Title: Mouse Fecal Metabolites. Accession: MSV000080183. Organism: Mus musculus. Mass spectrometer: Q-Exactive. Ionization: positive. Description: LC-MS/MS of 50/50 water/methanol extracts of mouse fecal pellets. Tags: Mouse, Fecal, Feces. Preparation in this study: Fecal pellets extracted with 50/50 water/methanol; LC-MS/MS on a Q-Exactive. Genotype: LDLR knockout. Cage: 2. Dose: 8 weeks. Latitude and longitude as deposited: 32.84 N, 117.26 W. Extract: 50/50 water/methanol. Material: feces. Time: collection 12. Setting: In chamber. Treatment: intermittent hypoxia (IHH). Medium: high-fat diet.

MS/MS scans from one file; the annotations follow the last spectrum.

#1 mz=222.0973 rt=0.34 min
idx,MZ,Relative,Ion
1,70.0654,28,C4H8N+
2,74.0602,32,C3H8NO+
3,84.0445,32,C4H6NO+
4,104.1070,51,C5H14NO+
5,126.0551,59,C6H8NO2+
6,138.0552,100,C7H8NO2+
7,144.0657,41,C6H10NO3+
8,159.0761,30,
9,168.0656,26,C8H10NO3+
10,170.9904,23,
11,172.9524,24,
12,186.0762,66,C8H12NO4+
13,189.0358,22,
14,190.9887,24,
15,198.9855,40,
16,204.0869,45,C8H14NO5+
17,216.9960,26,
18,218.9834,74,
#2 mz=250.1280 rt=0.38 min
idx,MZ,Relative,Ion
1,72.0810,26,C4H10N+
2,84.0808,15,C5H10N+
3,130.0865,8,C6H12NO2+
4,131.0579,11,
5,144.0656,7,C6H10NO3+
6,149.0113,9,
7,150.0914,9,C9H12NO+
8,168.1019,27,C9H14NO2+
9,186.1127,100,C9H16NO3+
10,187.1163,13,
11,196.0972,7,C10H14NO3+
12,204.1232,33,C9H18NO4+
13,214.1075,68,C10H16NO4+
14,215.1109,9,
15,216.0868,11,C9H14NO5+
16,232.1179,92,C10H18NO5+
17,233.1213,14,
18,234.0975,9,C9H16NO6+
#3 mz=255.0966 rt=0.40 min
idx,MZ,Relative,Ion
1,69.0338,9,C4H5O+
2,70.0654,5,C4H8N+
3,72.0810,5,C4H10N+
4,84.0809,6,C5H10N+
5,84.9598,6,
6,86.0965,6,C5H12N+
7,110.0714,36,
8,121.0397,12,C6H5N2O+
9,123.0554,6,C6H7N2O+
10,137.0460,18,
11,139.0504,67,C6H7N2O2+
12,140.0542,5,
13,156.0767,12,
14,218.9833,6,
15,232.9277,5,
16,237.0867,9,C11H13N2O4+
17,250.9384,4,
18,255.0972,100,C11H15N2O5+ precursor
#4 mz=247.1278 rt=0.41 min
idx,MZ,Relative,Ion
1,72.0810,90,C4H10N+
2,73.0843,5,
3,74.0603,6,
4,84.0445,7,C4H6NO+
5,84.0809,17,C5H10N+
6,86.0965,100,C5H12N+
7,87.0997,8,
8,99.0441,6,
9,129.0034,6,
10,129.1024,10,C6H13N2O+
11,130.0501,7,C5H8NO3+
12,143.0191,6,
13,147.0140,11,
14,147.1130,5,C6H15N2O2+
15,148.0606,30,C5H10NO4+
16,189.0245,10,
17,200.1283,8,
18,247.1284,10,C10H19N2O5+ precursor
#5 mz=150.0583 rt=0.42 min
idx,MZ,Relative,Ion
1,56.0499,87,C3H6N+
2,61.0110,31,C2H5S+
3,74.0602,8,C3H8NO+
4,82.0139,5,
5,84.0445,5,C4H6NO+
6,86.9927,5,
7,87.0263,9,C4H7S+
8,100.0243,21,
9,102.0550,29,C4H8NO2+
10,104.0528,100,C4H10NS+
11,105.0034,7,
12,110.0087,7,
13,118.0350,6,
14,128.0194,40,
15,133.0319,68,C5H9O2S+
16,134.0355,5,
17,146.0299,7,
18,150.0583,10,C5H12NO2S+ precursor

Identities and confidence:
1 (222.0973): Likely formula C8H15NO6 ([M+H]+, ion C8H16NO6+). Likely class: Organooxygen compounds.
Possible structures for C8H15NO6 [M+H]+ (probability): N-Acetyl-D-Mannosamine, CC(=O)NC(C=O)C(O)C(O)C(O)CO, p=0.08; N-acetylglucosamine, CC(=O)NC1C(O)OC(CO)C(O)C1O, p=0.06; CN(C=O)C1C(O)OC(CO)C(O)C1O, p=0.04; other, p=0.82
2 (250.1280): Likely formula C10H19NO6 ([M+H]+, ion C10H20NO6+). Likely class: Carboxylic acids and derivatives.
Possible structures for C10H19NO6 [M+H]+ (probability): CC(C)C(NCC1(O)OCC(O)C1O)C(=O)O (in silico), p=0.14; CC(C)C(NCC(=O)C(O)C(O)CO)C(=O)O, p=0.13; O=C(O)CCCCNCC1(O)OCC(O)C1O, p=0.04; other, p=0.69
3 (255.0966): Composition C11H15N2O5+; not identified further.
4 (247.1278): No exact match. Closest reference: Leu-Glu, CC(C)CC(N)C(=O)NC(CCC(=O)O)C(=O)O ([M+H]+ 261.1445), shifted by -14.0157 (-CH2). 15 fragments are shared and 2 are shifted. Likely C10H18N2O5, observed as [M+H]+. The formula is firmer than the structure.
5 (150.0583): Composition C5H12NO2S+; not identified further.
